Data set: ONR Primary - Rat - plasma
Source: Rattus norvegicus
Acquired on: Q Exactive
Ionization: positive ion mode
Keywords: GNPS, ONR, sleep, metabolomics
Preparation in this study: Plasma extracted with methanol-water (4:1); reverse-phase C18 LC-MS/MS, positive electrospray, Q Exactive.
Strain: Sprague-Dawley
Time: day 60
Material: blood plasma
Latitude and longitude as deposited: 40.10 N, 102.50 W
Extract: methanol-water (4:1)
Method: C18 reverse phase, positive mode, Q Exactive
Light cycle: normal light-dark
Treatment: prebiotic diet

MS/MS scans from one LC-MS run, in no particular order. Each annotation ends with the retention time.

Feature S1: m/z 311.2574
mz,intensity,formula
57.070,999,C4H9+
67.054,59,C5H7+
69.070,83,C5H9+
81.070,578,C6H9+
83.086,84,C6H11+
85.065,72,C5H9O+
95.085,496,C7H11+
97.101,79,C7H13+
99.116,73,C7H15+
109.101,475,C8H13+
109.863,61,
119.086,59,C9H11+
123.117,387,C9H15+
124.974,57,
159.969,96,
169.122,135,C10H17O2+
258.998,57,
279.231,454,C18H31O2+ (loss of CH4O)
311.255,129,precursor
Feature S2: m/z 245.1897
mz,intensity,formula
57.070,46,C4H9+
85.102,46,C6H13+
91.054,66,C7H7+
105.070,231,C8H9+
105.077,42,
117.070,83,C9H9+
119.085,83,C9H11+
129.070,69,C10H9+
131.085,215,C10H11+
133.101,53,C10H13+
136.866,31,
145.101,51,C11H13+
147.080,64,C10H11O+ (loss of C7H14)
147.117,59,C11H15+ (loss of C6H10O)
158.864,39,
161.097,55,C11H13O+ (loss of C6H12)
161.132,183,C12H17+ (loss of C5H8O)
171.116,46,C13H15+ (loss of C4H10O)
175.148,53,C13H19+ (loss of C4H6O)
201.164,288,C15H21+ (loss of C2H4O)
227.179,79,C17H23+ (loss of H2O)
245.190,999,precursor
Feature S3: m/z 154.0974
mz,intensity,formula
72.937,115,
89.002,34,
90.001,42,
113.964,150,
126.066,999,C5H8N3O+ (loss of C2H4)
131.974,47,
154.097,780,precursor
Feature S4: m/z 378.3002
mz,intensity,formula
70.065,563,C4H8N+
89.060,41,
95.086,41,C7H11+
116.071,999,C5H10NO2+
378.299,110,precursor
Feature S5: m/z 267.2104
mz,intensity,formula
57.071,40,C4H9+
62.034,34,
67.055,95,C5H7+
69.070,57,C5H9+
78.922,35,
81.070,71,C6H9+
83.086,66,C6H11+
95.085,143,C7H11+
109.101,51,C8H13+
129.070,58,C10H9+
141.070,229,C11H9+
143.017,37,
155.085,64,C12H11+
169.101,150,C13H13+ (loss of C7H14)
178.906,42,
183.117,388,C14H15+ (loss of C6H12)
197.132,150,C15H17+ (loss of C5H10)
202.873,46,
211.147,71,C16H19+ (loss of C4H8)
220.883,166,
225.165,72,C17H21+ (loss of C3H6)
243.898,55,
267.210,999,precursor
Feature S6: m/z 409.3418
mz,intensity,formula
69.034,67,C4H5O+
84.081,999,C5H10N+
130.086,122,C6H12NO2+
147.112,64,C6H15N2O2+
346.310,69,C23H40NO+ (loss of CH5NO2)
409.341,174,precursor
Feature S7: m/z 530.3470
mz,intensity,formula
85.065,88,C5H9O+
91.054,42,C7H7+
111.080,36,
133.101,999,C10H13+
134.104,35,
149.096,192,C10H13O+
153.091,90,C9H13O2+
171.102,247,C9H15O3+
189.112,161,C9H17O4+
318.303,32,
Feature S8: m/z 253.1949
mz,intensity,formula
59.042,53,
75.100,51,
78.074,51,
83.086,58,C6H11+
86.123,55,
98.984,523,
127.009,61,
131.085,72,C10H11+
134.030,57,
157.101,74,C12H13+ (loss of C7H12)
171.117,85,C13H15+ (loss of C6H10)
182.109,58,
183.116,68,C14H15+ (loss of C5H10)
197.133,300,C15H17+ (loss of C4H8)
223.149,284,C17H19+ (loss of C2H6)
224.154,65,
238.172,914,C18H22+•
239.175,75,
253.195,999,precursor
Feature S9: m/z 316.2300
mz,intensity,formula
55.055,78,C4H7+
55.922,55,
59.077,50,
60.896,65,
67.055,140,C5H7+
69.070,354,C5H9+
76.022,83,C2H6NS+
81.070,311,C6H9+
83.086,148,C6H11+
87.026,139,C4H7S+
95.086,299,C7H11+
97.101,81,C7H13+
101.042,96,C5H9S+
109.101,79,C8H13+
116.052,62,C5H10NS+
137.132,76,C10H17+
155.161,68,
212.238,486,C14H30N+
252.848,77,
270.225,136,C16H32NS+ (loss of CH2O2)
299.203,285,C17H31O2S+ (loss of NH3)
316.231,999,precursor
Feature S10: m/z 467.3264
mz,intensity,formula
83.961,33,
132.081,63,C9H10N+
159.092,374,C10H11N2+
188.070,999,C11H10NO2+
205.097,352,C11H13N2O2+
365.823,41,
378.055,46,
421.322,51,C28H41N2O+ (loss of CH2O2)
Feature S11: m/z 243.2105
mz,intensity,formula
58.977,49,
81.070,182,C6H9+
91.911,48,
95.085,226,C7H11+
105.070,65,C8H9+
121.101,76,C9H13+
135.117,66,C10H15+
147.117,119,C11H15+ (loss of C7H12)
159.117,60,C12H15+ (loss of C6H12)
161.133,49,C12H17+ (loss of C6H10)
173.133,68,C13H17+ (loss of C5H10)
187.149,67,C14H19+ (loss of C4H8)
201.162,71,
243.211,999,precursor
Feature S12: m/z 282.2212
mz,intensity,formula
57.070,19,C4H9+
68.008,19,
69.070,29,C5H9+
95.085,24,C7H11+
134.096,103,C9H12N+
141.096,25,
282.221,999,precursor
Feature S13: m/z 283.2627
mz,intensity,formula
57.070,999,C4H9+
59.079,349,
62.027,343,
69.070,739,C5H9+
83.086,416,C6H11+
85.101,417,C6H13+
88.076,727,
97.101,664,C7H13+
103.032,401,
247.243,502,C18H31+ (loss of 2 H2O)
Feature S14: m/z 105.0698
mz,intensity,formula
53.039,75,C4H5+ (loss of C4H4)
58.066,53,
58.986,16,
64.928,53,
79.054,245,C6H7+ (loss of C2H2)
95.049,32,
97.007,51,
103.054,129,
105.070,999,precursor

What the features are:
S1 (311.2574): The ion is C19H35O3+. (p = 0.99). RT = 7.7 min
S2 (245.1897): The ion is C17H25O+. (p = 1.00). RT = 5.8 min.
Ranked candidates for C17H26O2 [M+H-H2O]+: 6% 5-(4-hexylphenyl)pentanoic acid, CCCCCCc1ccc(CCCCC(=O)O)cc1 | 5% 6-(4-pentylphenyl)hexanoic acid, CCCCCc1ccc(CCCCCC(=O)O)cc1 | 89% none of these
S3 (154.0974): The ion is C7H12N3O+. Another ion of the same compound would help confirm this. RT = 11.7 min
S4 (378.3002): The ion is C23H40NO3+. Class: Carboxylic acids and derivatives. RT = 7.6 min
S5 (267.2104): The ion is C20H27+. RT = 6.6 min
S6 (409.3418): Likely formula C24H44N2O3 ([M+H]+, ion C24H45N2O3+). Class: Carboxylic acids and derivatives. RT = 6.0 min
S7 (530.3470): The ion is C31H48NO6+. Class: Benzene and substituted derivatives. (p = 0.97). RT = 7.5 min
S8 (253.1949): The ion is C19H25+. RT = 5.3 min
S9 (316.2300): Likely formula C17H33NO2S ([M+H]+, ion C17H34NO2S+). Class: Carboxylic acids and derivatives. (p = 0.95). RT = 6.3 min.
Ranked candidates for C17H33NO2S [M+H]+: 42% 2-tridecyl-1,3-thiazolidine-4-carboxylic acid, CCCCCCCCCCCCCC1NC(C(=O)O)CS1 | 58% none of these
S10 (467.3264): FA 18:2 amide of tryptophan, C29H42N2O3, [M+H]+ (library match). Double-bond position and branching are not determined. (N-acyl amide). RT = 7.7 min
S11 (243.2105): The ion is C18H27+. (p = 1.00). RT = 5.7 min
S12 (282.2212): The ion is C20H28N+. RT = 8.2 min.
Ranked candidates for C20H27N [M+H]+: 9% DBDPA, CC(C)(C)c1ccc(Nc2ccc(C(C)(C)C)cc2)cc1 | 5% N-phenyl-4-(2,4,4-trimethylpentan-2-yl)aniline, CC(C)(C)CC(C)(C)c1ccc(Nc2ccccc2)cc1 | 86% none of these
S13 (283.2627): Likely formula C18H34O2 ([M+H]+, ion C18H35O2+). RT = 8.4 min
S14 (105.0698): The ion is C8H9+. RT = 5.1 min
